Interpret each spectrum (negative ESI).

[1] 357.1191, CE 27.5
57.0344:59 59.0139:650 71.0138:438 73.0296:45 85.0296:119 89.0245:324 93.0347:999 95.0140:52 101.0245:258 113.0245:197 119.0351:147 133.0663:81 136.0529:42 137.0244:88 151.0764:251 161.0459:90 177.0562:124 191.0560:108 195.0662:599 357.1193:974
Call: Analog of Shanzhiside (CC1(O)CC(O)C2C(C(=O)O)=COC(OC3OC(CO)C(O)C(O)C3O)C21); mass difference -34.0055, -H2O2. Likely C16H22O9, observed as [M-H]-. The formula is firmer than the structure.
Peaks:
m/z 57.0344 C3H5O-
m/z 59.0139 C2H3O2-
m/z 71.0138 C3H3O2-
m/z 73.0296 C3H5O2-
m/z 85.0296 C4H5O2-
m/z 89.0245 C3H5O3-
m/z 93.0347 C6H5O-
m/z 95.0140 C5H3O2-
m/z 101.0245 C4H5O3-
m/z 113.0245 C5H5O3-
m/z 119.0351 C4H7O4-
m/z 133.0663 C9H9O-
m/z 151.0764 C9H11O2-
m/z 161.0459 C6H9O5-
m/z 177.0562 C10H9O3-
m/z 195.0662 C10H11O4-
m/z 357.1193 C16H21O9- precursor

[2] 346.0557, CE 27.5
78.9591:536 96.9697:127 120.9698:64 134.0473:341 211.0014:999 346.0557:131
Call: 3'-AMP, C10H14N5O7P, [M-H]-, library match (level 2). SMILES Nc1ncnc2c1ncn2C1OC(CO)C(OP(=O)(O)O)C1O. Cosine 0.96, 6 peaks.
Peaks:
m/z 78.9591 O3P- metaphosphate
m/z 96.9697 H2O4P- dihydrogen phosphate
m/z 120.9698 C2H2O4P-
m/z 134.0473 C5H4N5- deprotonated adenine
m/z 211.0014 C5H8O7P- (*C1OC(CO)C(OP(=O)(O)O)C1O)
m/z 346.0557 C10H13N5O7P- precursor

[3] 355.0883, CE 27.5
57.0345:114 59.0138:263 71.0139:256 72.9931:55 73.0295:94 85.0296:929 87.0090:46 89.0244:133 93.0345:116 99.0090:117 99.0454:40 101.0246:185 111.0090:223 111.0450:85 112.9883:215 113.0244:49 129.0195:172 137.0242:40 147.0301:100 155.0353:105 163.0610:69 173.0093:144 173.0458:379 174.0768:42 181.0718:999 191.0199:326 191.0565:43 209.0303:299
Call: Likely formula C12H20O12 ([M-H]-, ion C12H19O12-). Estimated probability 0.93.
Peaks:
m/z 57.0345 C3H5O-
m/z 59.0138 C2H3O2-
m/z 71.0139 C3H3O2-
m/z 72.9931 C2HO3-
m/z 73.0295 C3H5O2-
m/z 85.0296 C4H5O2-
m/z 87.0090 C3H3O3-
m/z 89.0244 C3H5O3-
m/z 93.0345 C6H5O-
m/z 99.0090 C4H3O3-
m/z 99.0454 C5H7O2-
m/z 101.0246 C4H5O3-
m/z 111.0090 C5H3O3-
m/z 111.0450 C6H7O2-
m/z 112.9883 C4HO4-
m/z 113.0244 C5H5O3-
m/z 129.0195 C5H5O4-
m/z 137.0242 C7H5O3-
m/z 147.0301 C5H7O5-
m/z 155.0353 C7H7O4-
m/z 163.0610 C6H11O5-
m/z 173.0093 C6H5O6-
m/z 173.0458 C7H9O5-
m/z 181.0718 C6H13O6-
m/z 191.0199 C6H7O7-
m/z 191.0565 C7H11O6-
m/z 209.0303 C6H9O8-

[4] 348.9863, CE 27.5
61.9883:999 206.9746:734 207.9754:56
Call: No confident match or formula.

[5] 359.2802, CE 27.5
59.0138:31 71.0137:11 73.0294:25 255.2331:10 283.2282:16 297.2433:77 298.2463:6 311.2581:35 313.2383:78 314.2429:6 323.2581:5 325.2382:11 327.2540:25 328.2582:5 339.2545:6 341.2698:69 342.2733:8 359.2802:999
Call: Likely formula C20H40O5 ([M-H]-, ion C20H39O5-). Estimated probability 0.95.
Structure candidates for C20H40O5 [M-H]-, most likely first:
18,19,20-trihydroxyicosanoic acid, O=C(O)CCCCCCCCCCCCCCCCC(O)C(O)CO, p=0.19
O=C(O)CCCCCCCCCCCCCCCC(O)C(O)CCO (in silico), p=0.04
CC(CCCC(C)CCCC(C)(O)C(O)CO)CCCC(C)C(=O)O (in silico), p=0.04
other, p=0.73
Peaks:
m/z 59.0138 C2H3O2-
m/z 71.0137 C3H3O2-
m/z 73.0294 C3H5O2-
m/z 255.2331 C16H31O2-
m/z 283.2282 C17H31O3-
m/z 297.2433 C18H33O3-
m/z 313.2383 C18H33O4-
m/z 325.2382 C19H33O4-
m/z 327.2540 C19H35O4-
m/z 341.2698 C20H37O4-
m/z 359.2802 C20H39O5- precursor

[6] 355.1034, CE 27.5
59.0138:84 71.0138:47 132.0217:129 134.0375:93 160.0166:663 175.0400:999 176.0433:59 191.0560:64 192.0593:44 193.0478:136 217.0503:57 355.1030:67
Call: Likely formula C16H20O9 ([M-H]-, ion C16H19O9-). Likely class: Cinnamic acids and derivatives. Estimated probability 1.00.
Structure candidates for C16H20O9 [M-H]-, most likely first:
COc1cc(C=CC(=O)OC2C(O)OC(CO)C(O)C2O)ccc1O, p=0.47
HY-N2723, COc1cc(C=CC(=O)OCC2OC(O)C(O)C(O)C2O)ccc1O, p=0.04
Feruloyl Hexoside, COc1cc(C=CC(=O)OC2OC(CO)C(O)C(O)C2O)ccc1O, p=0.04
other, p=0.45
Peaks:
m/z 59.0138 C2H3O2-
m/z 71.0138 C3H3O2-
m/z 175.0400 C10H7O3-
m/z 191.0560 C7H11O6-
m/z 217.0503 C12H9O4-
m/z 355.1030 C16H19O9- precursor

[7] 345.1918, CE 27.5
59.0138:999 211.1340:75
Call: Ion formula C17H29O7-; adduct and structure open. Estimated probability 0.99.
Peaks:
m/z 59.0138 C2H3O2-
m/z 211.1340 C12H19O3-

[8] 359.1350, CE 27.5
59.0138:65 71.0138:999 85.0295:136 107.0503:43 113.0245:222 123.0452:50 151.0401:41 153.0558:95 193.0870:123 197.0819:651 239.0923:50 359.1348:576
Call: Likely formula C16H24O9 ([M-H]-, ion C16H23O9-). Estimated probability 0.99.
Peaks:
m/z 59.0138 C2H3O2-
m/z 71.0138 C3H3O2-
m/z 85.0295 C4H5O2-
m/z 107.0503 C7H7O-
m/z 113.0245 C5H5O3-
m/z 123.0452 C7H7O2-
m/z 151.0401 C8H7O3-
m/z 153.0558 C8H9O3-
m/z 193.0870 C11H13O3-
m/z 197.0819 C10H13O4-
m/z 239.0923 C12H15O5-
m/z 359.1348 C16H23O9- precursor

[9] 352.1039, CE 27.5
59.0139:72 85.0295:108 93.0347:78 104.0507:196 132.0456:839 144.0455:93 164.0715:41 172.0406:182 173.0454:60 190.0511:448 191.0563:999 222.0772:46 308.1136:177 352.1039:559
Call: Likely formula C16H19NO8 ([M-H]-, ion C16H18NO8-). Estimated probability 0.95.
Structure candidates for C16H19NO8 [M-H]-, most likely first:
Nc1cc(C=CC(=O)OC2CC(O)(C(=O)O)CC(O)C2O)ccc1O, p=0.07
Nc1ccc(C=CC(=O)OC2CC(O)(C(=O)O)CC(O)C2O)cc1O, p=0.04
other, p=0.89
Peaks:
m/z 59.0139 C2H3O2-
m/z 85.0295 C4H5O2-
m/z 93.0347 C6H5O-
m/z 104.0507 C7H6N-
m/z 132.0456 C8H6NO-
m/z 144.0455 C9H6NO-
m/z 164.0715 C9H10NO2-
m/z 172.0406 C10H6NO2-
m/z 190.0511 C10H8NO3-
m/z 191.0563 C7H11O6-
m/z 222.0772 C11H12NO4-
m/z 352.1039 C16H18NO8- precursor

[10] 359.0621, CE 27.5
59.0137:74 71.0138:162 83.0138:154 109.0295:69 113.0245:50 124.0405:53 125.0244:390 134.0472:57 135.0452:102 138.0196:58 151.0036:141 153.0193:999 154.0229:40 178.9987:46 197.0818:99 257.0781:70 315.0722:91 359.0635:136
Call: Likely formula C14H16O11 ([M-H]-, ion C14H15O11-). Estimated probability 0.97.
Structure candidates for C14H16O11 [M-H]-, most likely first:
O=C(O)C(=O)c1c(O)cc(OC2OC(CO)C(O)C(O)C2O)cc1O (in silico), p=0.09
O=C(O)C(=O)c1c(O)cc(O)cc1OC1OC(CO)C(O)C(O)C1O (in silico), p=0.04
other, p=0.87
Peaks:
m/z 59.0137 C2H3O2-
m/z 71.0138 C3H3O2-
m/z 83.0138 C4H3O2-
m/z 109.0295 C6H5O2-
m/z 113.0245 C5H5O3-
m/z 125.0244 C6H5O3-
m/z 135.0452 C8H7O2-
m/z 153.0193 C7H5O4-
m/z 197.0818 C10H13O4-
m/z 315.0722 C13H15O9-
m/z 359.0635 C14H15O11- precursor

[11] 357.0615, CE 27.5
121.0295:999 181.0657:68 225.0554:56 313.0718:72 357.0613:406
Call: Likely formula C18H14O8 ([M-H]-, ion C18H13O8-). Estimated probability 0.98.
Structure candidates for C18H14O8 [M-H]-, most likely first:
4-[2-(4-carboxybenzoyl)oxyethoxycarbonyl]benzoic acid, O=C(O)c1ccc(C(=O)OCCOC(=O)c2ccc(C(=O)O)cc2)cc1, p=0.30
3-[2-(3-carboxybenzoyl)oxyethoxycarbonyl]benzoic acid, O=C(O)c1cccc(C(=O)OCCOC(=O)c2cccc(C(=O)O)c2)c1, p=0.05
other, p=0.65
Peaks:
m/z 121.0295 C7H5O2-
m/z 181.0657 C13H9O-
m/z 225.0554 C14H9O3-
m/z 313.0718 C17H13O6-
m/z 357.0613 C18H13O8- precursor

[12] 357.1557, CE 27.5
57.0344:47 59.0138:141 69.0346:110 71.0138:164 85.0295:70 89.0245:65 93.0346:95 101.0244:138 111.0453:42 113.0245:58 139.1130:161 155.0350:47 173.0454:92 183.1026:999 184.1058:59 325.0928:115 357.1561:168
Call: Ion formula C17H25O8-; adduct and structure open. Estimated probability 1.00.
Peaks:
m/z 57.0344 C3H5O-
m/z 59.0138 C2H3O2-
m/z 69.0346 C4H5O-
m/z 71.0138 C3H3O2-
m/z 85.0295 C4H5O2-
m/z 89.0245 C3H5O3-
m/z 93.0346 C6H5O-
m/z 101.0244 C4H5O3-
m/z 111.0453 C6H7O2-
m/z 113.0245 C5H5O3-
m/z 139.1130 C9H15O-
m/z 155.0350 C7H7O4-
m/z 173.0454 C7H9O5-
m/z 183.1026 C10H15O3-
m/z 357.1561 C17H25O8- precursor

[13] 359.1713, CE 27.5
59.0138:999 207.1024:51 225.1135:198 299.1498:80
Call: Ion formula C17H27O8-; adduct and structure open. Estimated probability 0.99.
Peaks:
m/z 59.0138 C2H3O2-
m/z 207.1024 C12H15O3-
m/z 225.1135 C12H17O4-
m/z 299.1498 C15H23O6-

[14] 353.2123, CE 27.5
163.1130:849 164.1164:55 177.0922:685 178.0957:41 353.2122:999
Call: Likely formula C23H30O3 ([M-H]-, ion C23H29O3-). Likely class: Benzene and substituted derivatives. Estimated probability 1.00.
Structure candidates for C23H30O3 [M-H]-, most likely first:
Cc1cc(Cc2cc(C)cc(C(C)(C)C=O)c2O)c(O)c(C(C)(C)C)c1 (in silico), p=0.10
Cc1cc(C(C)(C)C)cc(Cc2cc(C(C)(C)C)cc(C=O)c2O)c1O, p=0.09
Cc1cc(Cc2cc(C=O)cc(C(C)(C)C)c2O)c(O)c(C(C)(C)C)c1 (in silico), p=0.04
bis(3-tert-butyl-2-hydroxy-5-methylphenyl)methanone, Cc1cc(C(=O)c2cc(C)cc(C(C)(C)C)c2O)c(O)c(C(C)(C)C)c1, p=0.03
other, p=0.74
Peaks:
m/z 163.1130 C11H15O-
m/z 177.0922 C11H13O2-
m/z 353.2122 C23H29O3- precursor

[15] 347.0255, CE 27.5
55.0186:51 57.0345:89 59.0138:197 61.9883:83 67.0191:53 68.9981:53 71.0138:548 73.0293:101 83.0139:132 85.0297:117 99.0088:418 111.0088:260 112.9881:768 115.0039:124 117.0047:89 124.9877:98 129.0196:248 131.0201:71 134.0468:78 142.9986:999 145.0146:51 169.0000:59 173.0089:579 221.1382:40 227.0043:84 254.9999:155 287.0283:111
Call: Ion formula C12H11O12-; adduct and structure open. Estimated probability 0.99.
Peaks:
m/z 55.0186 C3H3O-
m/z 57.0345 C3H5O-
m/z 59.0138 C2H3O2-
m/z 67.0191 C4H3O-
m/z 68.9981 C3HO2-
m/z 71.0138 C3H3O2-
m/z 73.0293 C3H5O2-
m/z 83.0139 C4H3O2-
m/z 85.0297 C4H5O2-
m/z 99.0088 C4H3O3-
m/z 111.0088 C5H3O3-
m/z 112.9881 C4HO4-
m/z 115.0039 C4H3O4-
m/z 129.0196 C5H5O4-
m/z 142.9986 C5H3O5-
m/z 145.0146 C5H5O5-
m/z 169.0000 C3H5O8-
m/z 173.0089 C6H5O6-
m/z 227.0043 C5H7O10-
m/z 254.9999 C6H7O11-

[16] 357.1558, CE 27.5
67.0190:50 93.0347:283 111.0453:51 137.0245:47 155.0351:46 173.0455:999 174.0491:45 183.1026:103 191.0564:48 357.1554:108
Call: Ion formula C17H25O8-; adduct and structure open. Likely class: Organooxygen compounds. Estimated probability 0.96.
Peaks:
m/z 67.0190 C4H3O-
m/z 93.0347 C6H5O-
m/z 111.0453 C6H7O2-
m/z 137.0245 C7H5O3-
m/z 155.0351 C7H7O4-
m/z 173.0455 C7H9O5-
m/z 183.1026 C10H15O3-
m/z 191.0564 C7H11O6-
m/z 357.1554 C17H25O8- precursor

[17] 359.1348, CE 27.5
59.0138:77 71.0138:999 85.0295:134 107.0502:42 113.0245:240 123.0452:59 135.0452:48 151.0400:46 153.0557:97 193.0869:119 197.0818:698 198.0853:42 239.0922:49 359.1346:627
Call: Likely formula C16H24O9 ([M-H]-, ion C16H23O9-). Estimated probability 0.99.
Peaks:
m/z 59.0138 C2H3O2-
m/z 71.0138 C3H3O2-
m/z 85.0295 C4H5O2-
m/z 107.0502 C7H7O-
m/z 113.0245 C5H5O3-
m/z 123.0452 C7H7O2-
m/z 135.0452 C8H7O2-
m/z 151.0400 C8H7O3-
m/z 153.0557 C8H9O3-
m/z 193.0869 C11H13O3-
m/z 197.0818 C10H13O4-
m/z 239.0922 C12H15O5-
m/z 359.1346 C16H23O9- precursor

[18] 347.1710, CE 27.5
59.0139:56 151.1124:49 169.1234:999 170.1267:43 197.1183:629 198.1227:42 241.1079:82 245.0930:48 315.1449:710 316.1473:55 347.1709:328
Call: Ion formula C16H27O8-; adduct and structure open. Estimated probability 0.99.
Peaks:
m/z 59.0139 C2H3O2-
m/z 151.1124 C10H15O-
m/z 169.1234 C10H17O2-
m/z 197.1183 C11H17O3-
m/z 241.1079 C12H17O5-
m/z 315.1449 C15H23O7-
m/z 347.1709 C16H27O8- precursor

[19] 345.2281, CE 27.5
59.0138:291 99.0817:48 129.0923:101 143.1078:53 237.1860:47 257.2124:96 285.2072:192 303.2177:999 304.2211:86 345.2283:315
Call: Ion formula C18H33O6-; adduct and structure open. Likely class: Fatty Acyls. Estimated probability 1.00.
Peaks:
m/z 59.0138 C2H3O2-
m/z 99.0817 C6H11O-
m/z 129.0923 C7H13O2-
m/z 143.1078 C8H15O2-
m/z 237.1860 C15H25O2-
m/z 257.2124 C15H29O3-
m/z 285.2072 C16H29O4-
m/z 303.2177 C16H31O5-
m/z 345.2283 C18H33O6- precursor

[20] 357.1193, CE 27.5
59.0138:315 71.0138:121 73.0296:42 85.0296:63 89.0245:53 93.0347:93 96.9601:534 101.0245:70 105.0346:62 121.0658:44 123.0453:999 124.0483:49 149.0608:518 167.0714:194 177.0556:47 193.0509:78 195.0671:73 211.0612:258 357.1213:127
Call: Likely formula C16H22O9 ([M-H]-, ion C16H21O9-). Estimated probability 0.99.
Structure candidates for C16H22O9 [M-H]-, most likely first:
C=C1C(O)CC2C(C(=O)O)=COC(OC3OC(C)C(O)C(O)C3O)C12 (in silico), p=0.12
CC1OC(OC2OC=C(C(=O)O)C3CC4OC4(C)C23)C(O)C(O)C1O (in silico), p=0.06
other, p=0.82
Peaks:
m/z 59.0138 C2H3O2-
m/z 71.0138 C3H3O2-
m/z 73.0296 C3H5O2-
m/z 85.0296 C4H5O2-
m/z 89.0245 C3H5O3-
m/z 93.0347 C6H5O-
m/z 101.0245 C4H5O3-
m/z 105.0346 C7H5O-
m/z 121.0658 C8H9O-
m/z 123.0453 C7H7O2-
m/z 149.0608 C9H9O2-
m/z 167.0714 C9H11O3-
m/z 177.0556 C10H9O3-
m/z 193.0509 C10H9O4-
m/z 195.0671 C10H11O4-
m/z 211.0612 C10H11O5-
m/z 357.1213 C16H21O9- precursor

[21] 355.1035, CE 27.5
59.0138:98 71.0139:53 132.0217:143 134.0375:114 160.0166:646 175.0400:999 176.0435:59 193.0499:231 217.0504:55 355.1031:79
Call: Likely formula C16H20O9 ([M-H]-, ion C16H19O9-). Likely class: Cinnamic acids and derivatives. Estimated probability 1.00.
Structure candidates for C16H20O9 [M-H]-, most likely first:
COc1cc(C=CC(=O)OC2C(O)OC(CO)C(O)C2O)ccc1O, p=0.47
HY-N2723, COc1cc(C=CC(=O)OCC2OC(O)C(O)C(O)C2O)ccc1O, p=0.04
Feruloyl Hexoside, COc1cc(C=CC(=O)OC2OC(CO)C(O)C(O)C2O)ccc1O, p=0.04
other, p=0.45
Peaks:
m/z 59.0138 C2H3O2-
m/z 71.0139 C3H3O2-
m/z 134.0375 C8H6O2-•
m/z 175.0400 C10H7O3-
m/z 217.0504 C12H9O4-
m/z 355.1031 C16H19O9- precursor

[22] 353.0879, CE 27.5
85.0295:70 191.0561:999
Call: C16H18O9, seen as [M-H]-. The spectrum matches Chlorogenic Acid, O=C(C=Cc1ccc(O)c(O)c1)OC1CC(O)(C(=O)O)CC(O)C1O (MSI level 2). The isomer 1-Caffeoylquinic acid (O=C(C=Cc1ccc(O)c(O)c1)OC1(C(=O)O)CC(O)C(O)C(O)C1) fits about as well.
Peaks:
m/z 85.0295 C4H5O2-
m/z 191.0561 C7H11O6-

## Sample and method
Organism listed for the study: Gardenia jasminoides
MS platform: Q Exactive
Title: Reference metabolome of Gardenia jasminoides, several tissues, redundant spectra removed
